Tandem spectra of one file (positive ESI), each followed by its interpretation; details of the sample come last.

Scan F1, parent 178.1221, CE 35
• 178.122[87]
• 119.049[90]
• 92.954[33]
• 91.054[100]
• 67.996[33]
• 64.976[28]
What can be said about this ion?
Composition C11H16NO+; not identified further. Estimated probability 1.00. RT = 533 s.
Annotated peaks: 178.122 = C11H16NO+ precursor; 119.049 = C8H7O+ loss of C3H9N; 91.054 = C7H7+ loss of C4H9NO

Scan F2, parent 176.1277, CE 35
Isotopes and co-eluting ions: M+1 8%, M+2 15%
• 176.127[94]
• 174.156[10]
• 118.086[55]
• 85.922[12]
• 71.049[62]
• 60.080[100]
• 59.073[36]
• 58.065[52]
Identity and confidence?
Composition C8H18NO3+; not identified further. Estimated probability 1.00. RT = 548 s.
Annotated peaks: 176.127 = C8H18NO3+ precursor; 118.086 = C5H12NO2+ loss of C3H6O; 71.049 = C4H7O+ loss of C4H11NO2; 60.080 = C3H10N+ loss of C5H8O3; 58.065 = C3H8N+ loss of C5H10O3

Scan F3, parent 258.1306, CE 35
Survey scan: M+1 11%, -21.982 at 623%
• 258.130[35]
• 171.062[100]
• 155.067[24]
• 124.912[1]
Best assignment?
Composition C10H21NNaO5+; not identified further. Estimated probability 0.97. RT = 572 s.
Annotated peaks: 258.130 = C10H21NNaO5+ precursor; 171.062 = C6H12NaO4+ loss of C4H9NO; 155.067 = C6H12NaO3+ loss of C4H9NO2

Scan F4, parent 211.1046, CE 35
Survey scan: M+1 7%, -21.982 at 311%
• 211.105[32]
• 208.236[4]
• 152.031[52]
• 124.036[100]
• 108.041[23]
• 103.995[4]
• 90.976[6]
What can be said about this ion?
C8H16N2NaO3+; most likely C8H16N2O3 as [M+Na]+. No structure assigned. Estimated probability 0.98. RT = 573 s.
Structure candidates for C8H16N2O3 [M+Na]+, most likely first: DIBOA tetrahexose, C[N+](C)(C)C(CCC(N)=O)C(=O)[O-]: 0.25; none of these: 0.75
Annotated peaks: 211.105 = C8H16N2NaO3+ precursor; 152.031 = C5H7NNaO3+ loss of C3H9N; 124.036 = C4H7NNaO2+ loss of C4H9NO; 108.041 = C4H7NNaO+ loss of C4H9NO2

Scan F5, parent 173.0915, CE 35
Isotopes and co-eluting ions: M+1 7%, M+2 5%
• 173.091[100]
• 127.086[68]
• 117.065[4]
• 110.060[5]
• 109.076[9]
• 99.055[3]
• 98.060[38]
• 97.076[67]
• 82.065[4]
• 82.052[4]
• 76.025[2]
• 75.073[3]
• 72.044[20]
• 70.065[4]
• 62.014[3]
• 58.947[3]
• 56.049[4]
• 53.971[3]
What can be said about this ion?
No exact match. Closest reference: 5-hydroxyectoine, CC1=NC(C(=O)O)C(O)CN1 ([M+H]+ 159.0764), shifted by +14.0157 (+CH2). Likely C7H12N2O3, observed as [M+H]+. Most simply one more CH2 (methylated form or homolog), position undetermined. The link is tentative. RT = 578 s.
Annotated peaks: 173.091 = C7H13N2O3+ precursor; 127.086 = C6H11N2O+ loss of CH2O2; 117.065 = C4H9N2O2+ loss of C3H4O; 110.060 = C6H8NO+ loss of CH5NO2; 109.076 = C6H9N2+ loss of CH2O2 + H2O; 99.055 = C4H7N2O+ loss of C3H6O2; 98.060 = C5H8NO+ loss of C2H5NO2; 97.076 = C5H9N2+ loss of C2H4O3; 72.044 = C3H6NO+ loss of C4H7NO2; 70.065 = C4H8N+ loss of C3H5NO3; 56.049 = C3H6N+ loss of C4H7NO3

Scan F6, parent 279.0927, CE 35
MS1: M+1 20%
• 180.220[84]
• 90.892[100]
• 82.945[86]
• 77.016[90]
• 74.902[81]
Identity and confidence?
No confident match or formula. RT = 607 s

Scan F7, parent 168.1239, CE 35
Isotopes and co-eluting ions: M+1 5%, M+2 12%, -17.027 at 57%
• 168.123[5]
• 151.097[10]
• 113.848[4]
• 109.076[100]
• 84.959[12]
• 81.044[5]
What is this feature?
C7H14N5+; most likely C7H13N5 as [M+H]+. No structure assigned. Estimated probability 0.73. RT = 608 s.
Structure candidates for C7H13N5 [M+H]+, most likely first: 2-[3-(1H-imidazol-5-yl)propyl]guanidine, NC(N)=NCCCc1cnc[nH]1: 0.11; none of these: 0.89
Annotated peaks: 168.123 = C7H14N5+ precursor; 151.097 = C7H11N4+ loss of NH3; 109.076 = C6H9N2+ loss of CH5N3; 81.044 = C4H5N2+ loss of C3H9N3

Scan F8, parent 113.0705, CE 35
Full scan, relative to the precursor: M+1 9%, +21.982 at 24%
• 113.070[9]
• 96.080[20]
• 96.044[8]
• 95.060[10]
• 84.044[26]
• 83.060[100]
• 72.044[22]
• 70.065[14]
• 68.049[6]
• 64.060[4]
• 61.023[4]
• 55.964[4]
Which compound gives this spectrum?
Composition C5H9N2O+; not identified further. May be an in-source fragment. Estimated probability 0.99. RT = 609 s.
Annotated peaks: 113.070 = C5H9N2O+ precursor; 96.044 = C5H6NO+ loss of NH3; 95.060 = C5H7N2+ loss of H2O; 84.044 = C4H6NO+ loss of CH3N; 83.060 = C4H7N2+ loss of CH2O; 72.044 = C3H6NO+ loss of C2H3N; 70.065 = C4H8N+ loss of HNCO; 68.049 = C4H6N+ loss of CH3NO

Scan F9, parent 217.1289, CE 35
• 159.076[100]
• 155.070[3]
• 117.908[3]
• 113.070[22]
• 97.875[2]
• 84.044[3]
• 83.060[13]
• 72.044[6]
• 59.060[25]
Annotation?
Best formula C8H16N4O3 as [M+H]+; not identified further. RT = 611 s.
Annotated peaks: 159.076 = C6H11N2O3+ loss of C2H6N2; 113.070 = C5H9N2O+ loss of C3H8N2O2; 83.060 = C4H7N2+ loss of C4H10N2O3; 72.044 = C3H6NO+ loss of C5H11N3O2; 59.060 = C2H7N2+ loss of C6H10N2O3

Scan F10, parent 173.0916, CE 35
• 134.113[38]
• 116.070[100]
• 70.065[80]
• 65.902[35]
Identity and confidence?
[M+H]+ of C7H12N2O3: Glycyl-L-proline, NCC(=O)N1CCCC1C(=O)O, or an isomer much like it. Class: Carboxylic acids and derivatives. Estimated probability 0.92. RT = 616 s.
Structure candidates for C7H12N2O3 [M+H]+, most likely first: Glycyl-L-proline, NCC(=O)N1CCCC1C(=O)O: 0.92; none of these: 0.08
Annotated peaks: 116.070 = C5H10NO2+ loss of C2H3NO; 70.065 = C4H8N+ loss of C3H5NO3

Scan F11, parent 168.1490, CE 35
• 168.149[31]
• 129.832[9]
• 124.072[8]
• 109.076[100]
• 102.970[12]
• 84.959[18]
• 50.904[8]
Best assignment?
C9H18N3+; most likely C9H17N3 as [M+H]+. No structure assigned. Estimated probability 0.92. RT = 626 s.
Annotated peaks: 168.149 = C9H18N3+ precursor; 109.076 = C6H9N2+ loss of C3H9N

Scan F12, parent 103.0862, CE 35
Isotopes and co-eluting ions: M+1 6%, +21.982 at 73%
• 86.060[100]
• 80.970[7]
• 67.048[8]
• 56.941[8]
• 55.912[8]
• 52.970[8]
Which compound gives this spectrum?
Composition C4H11N2O+; not identified further. Estimated probability 0.93. RT = 636 s.
Structure candidates for C4H10N2O [M+H]+, most likely first: N-(2-Aminoethyl)acetamide, CC(=O)NCCN: 0.26; Gabamide, NCCCC(N)=O: 0.16; none of these: 0.58
Annotated peaks: 86.060 = C4H8NO+ loss of NH3

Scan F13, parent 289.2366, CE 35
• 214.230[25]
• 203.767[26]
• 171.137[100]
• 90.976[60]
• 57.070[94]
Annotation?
Composition C16H33O4+; not identified further. Estimated probability 0.97. RT = 788 s.
Structure candidates for C16H32O4 [M+H]+, most likely first: 2-(2-butoxyethoxy)ethyl octanoate, CCCCCCCC(=O)OCCOCCOCCCC: 0.18; 2-(2-butoxyethoxy)ethyl 2-ethyl-4-methylpentanoate, CCCCOCCOCCOC(=O)C(CC)CC(C)C: 0.06; Diethylene glycol monolaurate, CCCCCCCCCCCC(=O)OCCOCCO: 0.03; none of these: 0.73
Annotated peaks: 171.137 = C10H19O2+ loss of C6H14O2; 57.070 = C4H9+

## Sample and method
Sample origin: Homo sapiens
Instrument: Obitrap ID-X Tribrid
Material: tibial bone
Time: 219 days post-mortem
Method: HILIC, positive ESI, metabolomics
Clinical group: deceased body donor
Decomposition stage: Skeletonised
Dataset: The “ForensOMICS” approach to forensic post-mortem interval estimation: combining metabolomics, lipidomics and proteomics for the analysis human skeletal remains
